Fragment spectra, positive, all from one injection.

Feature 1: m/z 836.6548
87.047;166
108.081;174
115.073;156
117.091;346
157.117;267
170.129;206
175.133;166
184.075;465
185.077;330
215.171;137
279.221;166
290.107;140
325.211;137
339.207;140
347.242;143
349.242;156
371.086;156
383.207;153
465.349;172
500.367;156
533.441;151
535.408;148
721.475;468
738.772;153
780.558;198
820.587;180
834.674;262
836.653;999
Formula only (level 4): ion C49H91NO7P+; adduct uncertain. Retention time: 637 s.
Peak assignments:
- 108.081 C7H10N+
- 117.091 C6H13O2+
- 175.133 C9H19O3+
- 325.211 C15H34O5P+
- 465.349 C28H50O3P+
- 535.408 C29H60O6P+
- 836.653 precursor

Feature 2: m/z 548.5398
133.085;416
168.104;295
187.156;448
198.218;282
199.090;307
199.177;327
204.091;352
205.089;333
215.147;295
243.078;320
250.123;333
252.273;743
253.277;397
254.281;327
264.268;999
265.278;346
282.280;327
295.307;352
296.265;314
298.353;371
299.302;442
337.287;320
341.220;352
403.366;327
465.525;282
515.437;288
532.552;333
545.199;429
Head-group and chain ions give ceramide: Cer 18:1;O2/18:0, C36H71NO3, [M+H-H2O]+. Double-bond positions are not determined. Retention time: 661 s.
Peak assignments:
- 264.268 C18H34N+
- 282.280 C18H36NO+

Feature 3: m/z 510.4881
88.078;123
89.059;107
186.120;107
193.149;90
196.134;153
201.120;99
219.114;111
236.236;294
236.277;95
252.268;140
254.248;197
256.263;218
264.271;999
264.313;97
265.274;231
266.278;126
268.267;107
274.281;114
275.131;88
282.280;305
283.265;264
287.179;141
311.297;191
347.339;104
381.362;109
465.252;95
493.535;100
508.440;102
Cer 18:1;O2/14:0, C32H63NO3, [M+H]+; ceramide by its class-specific fragments. Retention time: 681 s.
Peak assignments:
- 196.134 C11H18NO2+
- 236.236 C16H30N+
- 252.268 C17H34N+
- 254.248 C16H32NO+
- 256.263 C16H34NO+
- 282.280 C18H36NO+

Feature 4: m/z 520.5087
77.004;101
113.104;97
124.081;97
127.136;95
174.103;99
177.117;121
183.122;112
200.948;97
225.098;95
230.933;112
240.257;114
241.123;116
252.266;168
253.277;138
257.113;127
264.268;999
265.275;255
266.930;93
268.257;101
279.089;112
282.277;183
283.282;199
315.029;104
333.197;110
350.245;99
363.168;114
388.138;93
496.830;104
ceramide; Cer 18:1;O2/16:0; C34H67NO3; [M+H-H2O]+. Retention time: 751 s.
Peak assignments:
- 252.266 C17H34N+
- 264.268 C18H34N+
- 282.277 C18H36NO+

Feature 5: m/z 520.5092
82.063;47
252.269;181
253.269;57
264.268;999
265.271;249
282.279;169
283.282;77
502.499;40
Fragments are those of a ceramide. Mass fits Cer 18:1;O2/16:0, C34H67NO3, as [M+H-H2O]+. Retention time: 755 s.
Peak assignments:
- 252.269 C17H34N+
- 264.268 C18H34N+
- 282.279 C18H36NO+
- 502.499 C34H64NO+ (H2O lost)

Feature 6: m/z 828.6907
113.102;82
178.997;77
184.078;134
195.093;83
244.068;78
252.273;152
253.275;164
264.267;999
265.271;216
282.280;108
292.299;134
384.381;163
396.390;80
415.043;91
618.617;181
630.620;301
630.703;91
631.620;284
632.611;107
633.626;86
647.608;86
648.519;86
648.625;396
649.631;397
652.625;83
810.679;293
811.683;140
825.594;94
Ion C48H94NO9+, likely [M+H]+ of C48H93NO9; structure open. Retention time: 765 s.
Peak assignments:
- 244.068 C6H14NO9+
- 264.267 C18H34N+
- 282.280 C18H36NO+
- 292.299 C20H38N+
- 384.381 C24H50NO2+
- 618.617 C41H80NO2+
- 630.620 C42H80NO2+
- 631.620 C46H79+
- 632.611 C45H78N+
- 647.608 C46H79O+
- 648.625 C42H82NO3+
- 649.631 C46H81O+
- 652.625 C41H82NO4+
- 810.679 C48H92NO8+ (H2O lost)
Structure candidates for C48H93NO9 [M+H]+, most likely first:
- CCCCCCCCCCCCCC=CC(O)C(COC1OC(CO)C(O)C(O)C1O)NC(=O)OCCCCCCCCCCCCCCCCCCCCCCC (7%)
- something else (93%)

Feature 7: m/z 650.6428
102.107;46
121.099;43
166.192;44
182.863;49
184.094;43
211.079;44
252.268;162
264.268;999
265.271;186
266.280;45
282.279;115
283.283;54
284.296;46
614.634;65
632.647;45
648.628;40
Lipid: Cer 18:1;O2/24:0 (C42H83NO3, [M+H]+). Retention time: 785 s.
Peak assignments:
- 252.268 C17H34N+
- 264.268 C18H34N+
- 282.279 C18H36NO+
- 284.296 C18H38NO+

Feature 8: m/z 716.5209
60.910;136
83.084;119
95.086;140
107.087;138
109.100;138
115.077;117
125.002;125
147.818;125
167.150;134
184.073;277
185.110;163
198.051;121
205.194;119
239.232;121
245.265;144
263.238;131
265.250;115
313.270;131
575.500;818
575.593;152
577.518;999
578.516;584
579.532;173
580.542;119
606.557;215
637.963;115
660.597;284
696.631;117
Ion formula C39H75NO8P+; adduct and structure open. Class: Glycerophospholipids. Retention time: 786 s.
Peak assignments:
- 95.086 C7H11+
- 109.100 C8H13+
- 198.051 C5H13NO5P+
- 205.194 C15H25+
- 263.238 C18H31O+
- 265.250 C18H33O+
- 313.270 C19H37O3+
- 575.500 C37H67O4+
- 577.518 C37H69O4+
- 578.516 C36H68NO4+
- 579.532 C37H71O4+

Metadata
Study organism: Homo sapiens
Mass spectrometer: maXis
Preparation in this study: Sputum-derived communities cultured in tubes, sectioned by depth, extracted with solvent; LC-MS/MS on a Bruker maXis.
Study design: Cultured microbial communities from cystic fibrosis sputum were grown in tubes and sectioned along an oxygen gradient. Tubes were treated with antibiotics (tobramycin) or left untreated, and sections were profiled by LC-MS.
Treatment: untreated
Material: sputum culture section
Title: 3D WinCF Tubes
